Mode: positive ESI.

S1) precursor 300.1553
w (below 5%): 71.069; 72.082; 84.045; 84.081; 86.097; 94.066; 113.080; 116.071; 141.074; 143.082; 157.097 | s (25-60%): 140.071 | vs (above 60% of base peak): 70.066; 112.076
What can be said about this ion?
Fragment formulas: 112.076 C6H10NO+, 70.066 C4H8N+. Ion C13H22N3O5+, likely [M+H]+ of C13H21N3O5; structure open. CE 27.5.
Possible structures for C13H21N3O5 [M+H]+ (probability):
- COC(=O)C(CCC(N)=O)NC(=O)C1CCCN1C(C)=O (in silico) (0.20)
- not listed (0.80)

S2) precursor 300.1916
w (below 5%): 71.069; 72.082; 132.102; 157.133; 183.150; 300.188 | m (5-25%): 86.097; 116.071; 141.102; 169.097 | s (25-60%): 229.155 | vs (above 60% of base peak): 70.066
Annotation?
Ion C14H26N3O4+, likely [M+H]+ of C14H25N3O4; structure open. CE 27.5.
Possible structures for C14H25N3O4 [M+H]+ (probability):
- Ala-Pro-Ile, CCC(C)C(NC(=O)C1CCCN1C(=O)C(C)N)C(=O)O (0.48)
- Ala-Pro-Leu, CC(C)CC(NC(=O)C1CCCN1C(=O)C(C)N)C(=O)O (0.12)
- not listed (0.40)

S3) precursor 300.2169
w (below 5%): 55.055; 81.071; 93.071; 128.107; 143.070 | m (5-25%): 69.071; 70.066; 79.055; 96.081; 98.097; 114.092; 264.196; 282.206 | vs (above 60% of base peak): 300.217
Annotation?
Fragment formulas: 282.206 C16H28NO3+, 264.196 C16H26NO2+, 114.092 C6H12NO+, 96.081 C6H10N+. Ion C16H30NO4+, likely [M+H]+ of C16H29NO4; structure open. CE 27.5.
